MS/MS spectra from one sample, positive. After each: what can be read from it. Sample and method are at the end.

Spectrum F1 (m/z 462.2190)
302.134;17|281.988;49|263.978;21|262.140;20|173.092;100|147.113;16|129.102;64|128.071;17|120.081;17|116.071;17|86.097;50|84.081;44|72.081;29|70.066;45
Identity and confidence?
C18H32N5O9+; most likely C18H31N5O9 as [M+H]+. No structure assigned. Estimated probability 0.95. tR 1.0 min.
Possible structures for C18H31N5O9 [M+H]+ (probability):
- Ala-gamma-Glu-meso-Dap-Ala, CC(N)C(=O)NC(CCC(=O)NC(CCCC(N)C(=O)O)C(=O)NC(C)C(=O)O)C(=O)O 0.30
- other 0.70
Peak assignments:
- m/z 302.134 C12H20N3O6+
- m/z 262.140 C10H20N3O5+
- m/z 173.092 C7H13N2O3+
- m/z 147.113 C6H15N2O2+
- m/z 129.102 C6H13N2O+
- m/z 128.071 C6H10NO2+
- m/z 120.081 C8H10N+
- m/z 116.071 C5H10NO2+
- m/z 86.097 C5H12N+
- m/z 84.081 C5H10N+
- m/z 72.081 C4H10N+
- m/z 70.066 C4H8N+

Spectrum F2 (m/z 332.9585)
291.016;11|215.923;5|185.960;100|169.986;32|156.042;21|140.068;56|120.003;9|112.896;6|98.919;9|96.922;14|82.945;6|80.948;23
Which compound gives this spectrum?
No confident match or formula. tR 0.7 min.

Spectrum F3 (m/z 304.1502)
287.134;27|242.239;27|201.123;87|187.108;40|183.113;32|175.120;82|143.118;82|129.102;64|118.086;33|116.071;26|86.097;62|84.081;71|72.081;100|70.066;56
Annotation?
C12H22N3O6+; most likely C12H21N3O6 as [M+H]+. No structure assigned. Estimated probability 1.00. tR 1.0 min.
Peak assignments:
- m/z 201.123 C9H17N2O3+
- m/z 187.108 C8H15N2O3+
- m/z 183.113 C9H15N2O2+
- m/z 143.118 C7H15N2O+
- m/z 129.102 C6H13N2O+
- m/z 118.086 C5H12NO2+
- m/z 116.071 C5H10NO2+
- m/z 86.097 C5H12N+
- m/z 84.081 C5H10N+
- m/z 72.081 C4H10N+
- m/z 70.066 C4H8N+

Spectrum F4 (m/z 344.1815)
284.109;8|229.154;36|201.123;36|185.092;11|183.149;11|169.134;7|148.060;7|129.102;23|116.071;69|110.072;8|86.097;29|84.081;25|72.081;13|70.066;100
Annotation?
C15H26N3O6+; most likely C15H25N3O6 as [M+H]+. No structure assigned. Estimated probability 0.92. tR 0.9 min.
Peak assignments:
- m/z 229.154 C11H21N2O3+
- m/z 201.123 C9H17N2O3+
- m/z 185.092 C8H13N2O3+
- m/z 183.149 C10H19N2O+
- m/z 169.134 C9H17N2O+
- m/z 148.060 C5H10NO4+
- m/z 129.102 C6H13N2O+
- m/z 116.071 C5H10NO2+
- m/z 110.072 C5H8N3+
- m/z 86.097 C5H12N+
- m/z 84.081 C5H10N+
- m/z 72.081 C4H10N+
- m/z 70.066 C4H8N+

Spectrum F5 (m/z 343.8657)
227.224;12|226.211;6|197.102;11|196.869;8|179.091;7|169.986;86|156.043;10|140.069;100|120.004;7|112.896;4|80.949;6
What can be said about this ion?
Not annotated. tR 0.7 min.

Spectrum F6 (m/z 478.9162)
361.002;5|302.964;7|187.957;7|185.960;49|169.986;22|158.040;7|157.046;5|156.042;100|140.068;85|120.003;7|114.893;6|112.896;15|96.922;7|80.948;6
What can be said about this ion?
Not annotated. tR 0.7 min.

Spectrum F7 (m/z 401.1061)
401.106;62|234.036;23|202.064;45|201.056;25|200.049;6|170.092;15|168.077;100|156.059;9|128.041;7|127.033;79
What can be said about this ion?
C14H21N6O4S2+; most likely C14H20N6O4S2 as [M+H]+. No structure assigned. Likely class: Carboxylic acids and derivatives. Estimated probability 0.95. tR 1.0 min.
Possible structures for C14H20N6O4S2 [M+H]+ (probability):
- ovothiol A disulfide, Cn1cnc(SSc2ncn(C)c2CC(N)C(=O)O)c1CC(N)C(=O)O 0.44
- Cn1cnc(CC(N)C(=O)O)c1SSc1c(CC(N)C(=O)O)ncn1C 0.14
- other 0.42
Peak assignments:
- m/z 401.106 precursor
- m/z 234.036 C7H12N3O2S2+
- m/z 202.064 C7H12N3O2S+
- m/z 200.049 C7H10N3O2S+
- m/z 170.092 C7H12N3O2+
- m/z 168.077 C7H10N3O2+
- m/z 156.059 C6H10N3S+
- m/z 127.033 C5H7N2S+

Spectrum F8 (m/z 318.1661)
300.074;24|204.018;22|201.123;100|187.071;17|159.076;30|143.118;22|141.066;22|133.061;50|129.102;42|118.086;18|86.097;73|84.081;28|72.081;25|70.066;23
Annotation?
C13H24N3O6+; most likely C13H23N3O6 as [M+H]+. No structure assigned. Estimated probability 0.95. tR 1.0 min.
Peak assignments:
- m/z 201.123 C9H17N2O3+
- m/z 187.071 C7H11N2O4+
- m/z 159.076 C6H11N2O3+
- m/z 143.118 C7H15N2O+
- m/z 141.066 C6H9N2O2+
- m/z 133.061 C4H9N2O3+
- m/z 129.102 C6H13N2O+
- m/z 118.086 C5H12NO2+
- m/z 86.097 C5H12N+
- m/z 84.081 C5H10N+
- m/z 72.081 C4H10N+
- m/z 70.066 C4H8N+

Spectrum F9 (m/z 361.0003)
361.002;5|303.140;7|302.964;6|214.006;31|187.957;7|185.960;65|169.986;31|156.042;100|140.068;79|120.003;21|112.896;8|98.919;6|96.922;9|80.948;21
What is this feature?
Unknown. tR 0.7 min.

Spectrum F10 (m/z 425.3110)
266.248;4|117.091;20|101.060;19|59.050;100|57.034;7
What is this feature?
Level 2: PPG (7) | C21H44O8 | [M+H]+ | CC(O)COC(C)COC(C)COC(C)COC(C)COC(C)COC(C)CO Stereochemistry is not determined. Compound class: Organooxygen compounds. tR 0.5 min.
Peak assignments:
- m/z 117.091 C6H13O2+
- m/z 59.050 C3H7O+
- m/z 57.034 C3H5O+

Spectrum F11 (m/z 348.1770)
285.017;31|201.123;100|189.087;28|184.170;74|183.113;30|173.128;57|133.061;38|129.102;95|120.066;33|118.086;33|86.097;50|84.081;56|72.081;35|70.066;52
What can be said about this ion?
C14H26N3O7+; most likely C14H25N3O7 as [M+H]+. No structure assigned. Likely class: Polypeptides. Estimated probability 1.00. tR 1.0 min.
Peak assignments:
- m/z 201.123 C9H17N2O3+
- m/z 189.087 C7H13N2O4+
- m/z 184.170 C11H22NO+
- m/z 183.113 C9H15N2O2+
- m/z 173.128 C8H17N2O2+
- m/z 133.061 C4H9N2O3+
- m/z 129.102 C6H13N2O+
- m/z 120.066 C4H10NO3+
- m/z 118.086 C5H12NO2+
- m/z 86.097 C5H12N+
- m/z 84.081 C5H10N+
- m/z 72.081 C4H10N+
- m/z 70.066 C4H8N+

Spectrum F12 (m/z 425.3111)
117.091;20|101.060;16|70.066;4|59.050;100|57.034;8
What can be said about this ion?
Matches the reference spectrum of PPG (7). Formula C21H44O8, ion [M+H]+, structure CC(O)COC(C)COC(C)COC(C)COC(C)COC(C)COC(C)CO. (Organooxygen compounds). tR 0.6 min.
Peak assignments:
- m/z 117.091 C6H13O2+
- m/z 59.050 C3H7O+
- m/z 57.034 C3H5O+

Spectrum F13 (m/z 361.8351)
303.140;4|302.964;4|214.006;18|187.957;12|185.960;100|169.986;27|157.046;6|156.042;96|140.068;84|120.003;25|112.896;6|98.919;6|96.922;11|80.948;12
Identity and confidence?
Not annotated. tR 0.7 min.

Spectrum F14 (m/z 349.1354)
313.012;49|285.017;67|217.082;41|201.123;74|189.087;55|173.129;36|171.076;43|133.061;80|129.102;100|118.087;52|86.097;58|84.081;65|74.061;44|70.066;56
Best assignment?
C12H21N4O8+; most likely C12H20N4O8 as [M+H]+. No structure assigned. Likely class: Polypeptides. Estimated probability 0.99. tR 1.0 min.
Peak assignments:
- m/z 217.082 C8H13N2O5+
- m/z 201.123 C9H17N2O3+
- m/z 189.087 C7H13N2O4+
- m/z 173.129 C8H17N2O2+
- m/z 171.076 C7H11N2O3+
- m/z 133.061 C4H9N2O3+
- m/z 129.102 C6H13N2O+
- m/z 118.087 C5H12NO2+
- m/z 86.097 C5H12N+
- m/z 84.081 C5H10N+
- m/z 74.061 C3H8NO+
- m/z 70.066 C4H8N+

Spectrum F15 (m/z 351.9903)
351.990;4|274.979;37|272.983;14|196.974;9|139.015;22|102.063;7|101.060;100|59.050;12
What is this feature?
No confident match or formula. tR 0.4 min.

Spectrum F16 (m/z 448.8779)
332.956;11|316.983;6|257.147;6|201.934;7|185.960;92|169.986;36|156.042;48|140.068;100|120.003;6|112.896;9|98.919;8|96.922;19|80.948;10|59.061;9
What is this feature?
Unassigned. tR 0.7 min.

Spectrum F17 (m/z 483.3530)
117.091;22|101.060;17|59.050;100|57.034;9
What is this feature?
[M+H]+ of C24H50O9: PPG (8), CC(O)COC(C)COC(C)COC(C)COC(C)COC(C)COC(C)COC(C)CO, or an isomer much like it. Likely class: Organooxygen compounds. Estimated probability 0.96. tR 0.5 min.
Possible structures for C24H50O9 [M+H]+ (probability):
- PPG (8), CC(O)COC(C)COC(C)COC(C)COC(C)COC(C)COC(C)COC(C)CO 0.44
- other 0.56
Peak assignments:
- m/z 117.091 C6H13O2+
- m/z 101.060 C5H9O2+
- m/z 59.050 C3H7O+
- m/z 57.034 C3H5O+

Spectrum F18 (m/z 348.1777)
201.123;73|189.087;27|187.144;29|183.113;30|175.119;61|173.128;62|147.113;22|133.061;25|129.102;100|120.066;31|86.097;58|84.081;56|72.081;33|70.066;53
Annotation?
C14H26N3O7+; most likely C14H25N3O7 as [M+H]+. No structure assigned. Likely class: Polypeptides. Estimated probability 0.98. tR 0.9 min.
Peak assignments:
- m/z 201.123 C9H17N2O3+
- m/z 189.087 C7H13N2O4+
- m/z 183.113 C9H15N2O2+
- m/z 173.128 C8H17N2O2+
- m/z 147.113 C6H15N2O2+
- m/z 133.061 C4H9N2O3+
- m/z 129.102 C6H13N2O+
- m/z 120.066 C4H10NO3+
- m/z 86.097 C5H12N+
- m/z 84.081 C5H10N+
- m/z 72.081 C4H10N+
- m/z 70.066 C4H8N+

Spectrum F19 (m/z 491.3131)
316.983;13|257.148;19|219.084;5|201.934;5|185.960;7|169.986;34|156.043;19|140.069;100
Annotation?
No confident match or formula. tR 0.8 min.

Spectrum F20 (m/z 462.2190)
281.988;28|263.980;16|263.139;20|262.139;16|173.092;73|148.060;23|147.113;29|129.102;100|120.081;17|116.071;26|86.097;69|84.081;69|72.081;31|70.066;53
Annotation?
C18H32N5O9+; most likely C18H31N5O9 as [M+H]+. No structure assigned. Estimated probability 0.92. tR 0.9 min.
Possible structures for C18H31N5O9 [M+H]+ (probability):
- Ala-gamma-Glu-meso-Dap-Ala, CC(N)C(=O)NC(CCC(=O)NC(CCCC(N)C(=O)O)C(=O)NC(C)C(=O)O)C(=O)O 0.30
- other 0.70
Peak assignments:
- m/z 263.139 C14H19N2O3+
- m/z 173.092 C7H13N2O3+
- m/z 148.060 C5H10NO4+
- m/z 147.113 C6H15N2O2+
- m/z 129.102 C6H13N2O+
- m/z 120.081 C8H10N+
- m/z 116.071 C5H10NO2+
- m/z 86.097 C5H12N+
- m/z 84.081 C5H10N+
- m/z 72.081 C4H10N+
- m/z 70.066 C4H8N+

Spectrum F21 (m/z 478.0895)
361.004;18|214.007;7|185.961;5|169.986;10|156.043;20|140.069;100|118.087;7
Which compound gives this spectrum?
Not annotated. tR 0.8 min.

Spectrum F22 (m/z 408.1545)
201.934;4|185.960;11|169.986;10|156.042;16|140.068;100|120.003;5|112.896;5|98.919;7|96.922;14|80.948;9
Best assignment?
Unassigned. tR 0.6 min.

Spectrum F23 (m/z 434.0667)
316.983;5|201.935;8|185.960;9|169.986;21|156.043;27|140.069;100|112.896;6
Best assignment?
Unknown. tR 0.7 min.

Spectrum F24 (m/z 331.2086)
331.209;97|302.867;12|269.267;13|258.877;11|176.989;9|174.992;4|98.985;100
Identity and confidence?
C15H32NaO6+; most likely C15H32O6 as [M+Na]+. No structure assigned. Likely class: Organooxygen compounds. This ion alone may not settle the call. Estimated probability 0.91. tR 0.5 min.

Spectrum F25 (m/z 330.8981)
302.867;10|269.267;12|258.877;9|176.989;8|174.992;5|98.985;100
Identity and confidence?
No annotation. tR 0.5 min.

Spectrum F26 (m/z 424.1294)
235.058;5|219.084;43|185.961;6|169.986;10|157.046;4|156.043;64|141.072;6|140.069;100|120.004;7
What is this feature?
No annotation. tR 0.8 min.

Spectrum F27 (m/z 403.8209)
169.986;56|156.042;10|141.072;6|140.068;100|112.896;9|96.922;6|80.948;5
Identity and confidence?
No confident match or formula. tR 0.7 min.

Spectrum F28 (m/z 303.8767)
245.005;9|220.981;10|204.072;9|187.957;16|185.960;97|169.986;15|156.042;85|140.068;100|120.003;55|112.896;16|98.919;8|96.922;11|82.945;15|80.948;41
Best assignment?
Not annotated. tR 0.7 min.

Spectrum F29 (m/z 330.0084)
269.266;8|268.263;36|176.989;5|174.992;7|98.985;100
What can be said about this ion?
No annotation. tR 0.6 min.

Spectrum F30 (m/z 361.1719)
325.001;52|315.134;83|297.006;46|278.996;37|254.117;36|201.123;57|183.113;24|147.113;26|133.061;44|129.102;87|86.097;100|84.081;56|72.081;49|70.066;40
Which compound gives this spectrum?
C14H25N4O7+; most likely C14H24N4O7 as [M+H]+. No structure assigned. Likely class: Polypeptides. Estimated probability 0.99. tR 1.0 min.
Peak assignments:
- m/z 201.123 C9H17N2O3+
- m/z 183.113 C9H15N2O2+
- m/z 147.113 C6H15N2O2+
- m/z 133.061 C4H9N2O3+
- m/z 129.102 C6H13N2O+
- m/z 86.097 C5H12N+
- m/z 84.081 C5H10N+
- m/z 72.081 C4H10N+
- m/z 70.066 C4H8N+

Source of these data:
Organism or sample type: Bathymodiolus azoricus
Acquired on: Q Exactive
Preparation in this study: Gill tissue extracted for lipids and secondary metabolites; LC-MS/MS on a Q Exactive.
This injection: material: gill tissue
Study: Bathymodiolus comp
